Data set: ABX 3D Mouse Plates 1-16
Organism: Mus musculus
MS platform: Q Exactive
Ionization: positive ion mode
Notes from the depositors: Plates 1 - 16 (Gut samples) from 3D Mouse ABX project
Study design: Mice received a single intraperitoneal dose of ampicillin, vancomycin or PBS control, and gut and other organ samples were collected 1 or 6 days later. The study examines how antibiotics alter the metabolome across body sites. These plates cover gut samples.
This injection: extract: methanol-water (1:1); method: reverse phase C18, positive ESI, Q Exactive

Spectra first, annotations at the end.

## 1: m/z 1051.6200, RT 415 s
60.0448 90 C2H6NO+
86.0966 83 C5H12N+
88.0394 532 C3H6NO2+
104.1071 423 C5H14NO+
106.0501 403 C3H8NO3+
155.0106 270 C3H8O5P+
184.0734 306 C5H15NO4P+
341.3057 999 C21H41O3+
342.3096 101
421.2710 196
## 2: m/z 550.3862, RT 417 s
60.0812 38
86.0966 217 C5H12N+
104.1071 629 C5H14NO+
125.0001 59 C2H6O4P+
184.0736 999 C5H15NO4P+
342.3096 34
462.2674 37
550.3867 51 C28H57NO7P+ precursor
## 3: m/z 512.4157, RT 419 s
72.0810 65
87.0443 40 C4H7O2+
89.0599 999 C4H9O2+
107.0703 21
133.0861 639 C6H13O3+
177.1124 159 C8H17O4+
239.1489 37
283.1751 37
327.2013 272 C14H31O8+
## 4: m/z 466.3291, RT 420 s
83.0858 32
84.0809 122 C5H10N+
155.0105 73 C3H8O5P+
294.3153 999 C20H40N+
295.3186 84
312.3258 447 C20H42NO+
313.3295 37
392.2929 51 C20H43NO4P+ (loss of C3H6O2)
448.3188 173 C23H47NO5P+ (loss of H2O)
466.3295 166 C23H49NO6P+ precursor
## 5: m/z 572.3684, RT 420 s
86.0966 156 C5H12N+
104.1071 999 C5H14NO+
146.9819 149 C2H5NaO4P+
367.3209 35
513.2955 250 C25H47NaO7P+ (loss of C3H9N)
514.2985 28
572.3699 55 C28H56NNaO7P+ precursor
## 6: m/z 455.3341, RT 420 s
115.0367 378 C3H8NaO3+
172.9515 9
210.9680 9
363.2876 24 C21H40NaO3+ (loss of C3H8O3)
455.3347 999 C24H48NaO6+ precursor
## 7: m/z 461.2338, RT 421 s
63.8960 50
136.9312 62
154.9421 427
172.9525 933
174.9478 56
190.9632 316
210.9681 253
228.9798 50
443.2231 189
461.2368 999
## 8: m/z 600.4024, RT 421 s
60.0813 64 C3H10N+
86.0966 192 C5H12N+
104.1071 832 C5H14NO+
125.0000 85 C2H6O4P+
184.0735 999 C5H15NO4P+
341.3060 37
582.4031 24
600.4053 64 C32H59NO7P+ precursor
## 9: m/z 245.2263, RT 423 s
91.0545 154 C7H7+
95.0859 288 C7H11+
119.0859 163 C9H11+
121.1015 292 C9H13+
133.1014 440 C10H13+
147.1171 166 C11H15+ (loss of C7H14)
161.1326 258 C12H17+ (loss of C6H12)
175.1480 152 C13H19+ (loss of C5H10)
186.9680 375
245.2264 999 C18H29+ precursor
## 10: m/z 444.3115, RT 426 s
67.0546 58
81.0701 79 C6H9+
95.0858 79 C7H11+
119.0495 63 C8H7O+
123.0442 81 C7H7O2+
136.0759 999 C8H10NO+
147.0440 67 C9H7O2+
165.0549 709 C9H9O3+
182.0815 931 C9H12NO3+
398.3043 46
## 11: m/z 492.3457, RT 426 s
81.0700 92 C6H9+
95.0857 85 C7H11+
136.0759 201 C8H10NO+
155.0108 90 C3H8O5P+
165.0548 102 C9H9O3+
182.0815 230 C9H12NO3+
320.3313 999 C22H42N+
338.3414 589 C22H44NO+
474.3348 188 C25H49NO5P+ (loss of H2O)
492.3461 202 C25H51NO6P+ precursor
## 12: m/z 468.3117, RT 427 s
89.0599 146
119.0857 85 C9H11+
133.1010 90 C10H13+
136.0759 930 C8H10NO+
165.0550 721 C9H9O3+
182.0817 999 C9H12NO3+
203.1801 239 C15H23+
269.2259 214 C20H29+
287.2371 226 C20H31O+
295.3182 85
## 13: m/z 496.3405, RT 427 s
57.0704 57 C4H9+
62.0605 100 C2H8NO+
86.0966 191 C5H12N+
104.1071 813 C5H14NO+
125.0002 55 C2H6O4P+
155.0105 83 C3H8O5P+
184.0736 999 C5H15NO4P+
355.3215 358 C22H43O3+
478.3326 53
496.3412 106 C24H51NO7P+ precursor
## 14: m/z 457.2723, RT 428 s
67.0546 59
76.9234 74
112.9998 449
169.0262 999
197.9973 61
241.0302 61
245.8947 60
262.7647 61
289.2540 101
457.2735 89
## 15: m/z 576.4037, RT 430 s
86.0966 237 C5H12N+
104.1071 934 C5H14NO+
125.0001 46 C2H6O4P+
184.0735 999 C5H15NO4P+
337.1956 23
## 16: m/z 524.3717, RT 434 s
60.0813 42 C3H10N+
86.0966 180 C5H12N+
104.1071 865 C5H14NO+
105.1104 25
125.0000 72 C2H6O4P+
184.0735 999 C5H15NO4P+
185.0769 29
506.3611 46 C26H53NO6P+ (loss of H2O)
524.3725 104 C26H55NO7P+ precursor
## 17: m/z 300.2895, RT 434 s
57.0704 28 C4H9+
62.0605 999 C2H8NO+
71.0860 69 C5H11+
85.1012 47 C6H13+
95.0856 25 C7H11+
282.2786 30 C18H36NO+ (loss of H2O)
283.2631 141 C18H35O2+ (loss of NH3)
300.2898 113 C18H38NO2+ precursor
## 18: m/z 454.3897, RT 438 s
60.0813 112 C3H10N+
85.0286 999 C4H5O2+
454.3893 376 C27H52NO4+ precursor
## 19: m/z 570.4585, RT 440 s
87.0440 51 C4H7O2+
89.0598 999 C4H9O2+
107.0705 25
133.0861 694 C6H13O3+
177.1123 197 C8H17O4+
221.1390 27
283.1752 33
327.2023 25
371.2280 177 C16H35O9+
## 20: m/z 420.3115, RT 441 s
57.0704 45 C4H9+
95.0857 37 C7H11+
119.0489 34 C8H7O+
123.0443 60 C7H7O2+
136.0759 999 C8H10NO+
147.0440 115 C9H7O2+
163.0709 28
165.0548 638 C9H9O3+
166.0576 33
182.0816 735 C9H12NO3+

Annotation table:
1 (1051.6200): Ion formula C48H97N2O18P2+; adduct and structure open.
2 (550.3862): lysophosphatidylcholine; LPC 20:1; C28H56NO7P; [M+H]+. Double-bond position and branching are not determined.
3 (512.4157): Ion C26H58NO8+, likely [M+NH4]+ of C26H54O8; structure open.
Chance of each structure for C26H54O8 [M+NH4]+: Dodecylheptaglycol, CCCCCCCCCCCCOCCOCCOCCOCCOCCOCCOCCO: 0.30 | CCCCCCCCCCC(C)OCCOCCOCCOCCOCCOCCOCCO (in silico): 0.05 | not listed: 0.65
4 (466.3291): Ion C23H49NO6P+, likely [M+H]+ of C23H48NO6P; structure open. Likely class: Glycerophospholipids.
5 (572.3684): Ion C28H56NNaO7P+, likely [M+Na]+ of C28H56NO7P; structure open. Likely class: Glycerophospholipids.
6 (455.3341): Ion formula C24H48NaO6+; adduct and structure open. Likely class: Fatty Acyls.
7 (461.2338): Unassigned.
8 (600.4024): Fragments are those of a lysophosphatidylcholine. Mass fits LPC 24:4, C32H58NO7P, as [M+H]+. Double-bond position and branching are not determined.
9 (245.2263): Ion formula C18H29+; adduct and structure open.
Chance of each structure for C18H30O [M+H-H2O]+: octadeca-7,9,12,15-tetraen-6-ol, CCC=CCC=CCC=CC=CC(O)CCCCC: 0.44 | octadeca-3,6,10,12-tetraen-9-ol, CCC=CCC=CCC(O)C=CC=CCCCCC: 0.06 | octadeca-4,6,9,12-tetraen-3-ol, CCCCCC=CCC=CCC=CC=CC(O)CC: 0.04 | not listed: 0.46
10 (444.3115): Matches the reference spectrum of FA 18:2 amide of tyrosine: C27H41NO4, ion [M+H]+. Compound class: N-acyl amide.
11 (492.3457): Lipid LPE O-20:2 (C25H50NO6P, [M+H]+); chains and positions are not fixed.
12 (468.3117): [M+H]+ of FA 20:4 amide of tyrosine, C29H41NO4; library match, given at the level the spectrum supports. Double-bond position and branching are not determined. (N-acyl amide)
13 (496.3405): Ion formula C24H51NO7P+; adduct and structure open. Likely class: Glycerophospholipids.
14 (457.2723): Unknown.
15 (576.4037): Fragments are those of a lysophosphatidylcholine. Mass fits LPC 22:2, C30H58NO7P, as [M+H]+.
16 (524.3717): Fragments are those of a lysophosphatidylcholine. Mass fits LPC 18:0, C26H54NO7P, as [M+H]+.
17 (300.2895): Level 2: Palmitoylethanolamide | C18H37NO2 | [M+H]+ | C(CCCCCCCCCCCC)CCC(=O)NCCO In shorthand, NAE 16:0. The spectrum does not place double bonds or branches. Compound class: Carboximidic acids and derivatives.
18 (454.3897): Ion formula C27H52NO4+; adduct and structure open. Likely class: Fatty Acyls.
19 (570.4585): Ion C29H64NO9+, likely [M+NH4]+ of C29H60O9; structure open. Likely class: Organooxygen compounds.
Chance of each structure for C29H60O9 [M+NH4]+: CCCCCCCCCCCC(C)OCCOCCOCCOCCOCCOCCOCCOCCO: 0.26 | CCCCCCCCCCCCCOCCOCCOCCOCCOCCOCCOCCOCCO: 0.14 | CCCCCCCCCCC(CC)OCCOCCOCCOCCOCCOCCOCCOCCO (in silico): 0.04 | CCCCCCC(CCCCCC)OCCOCCOCCOCCOCCOCCOCCOCCO (in silico): 0.03 | not listed: 0.53
20 (420.3115): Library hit: Tyr-C16:0; C25H41NO4; [M+H]+; CCCCCCCCCCCCCCCC(=O)NC(Cc1ccc(O)cc1)C(=O)O. Chain isomers are possible. Belongs to Carboxylic acids and derivatives.
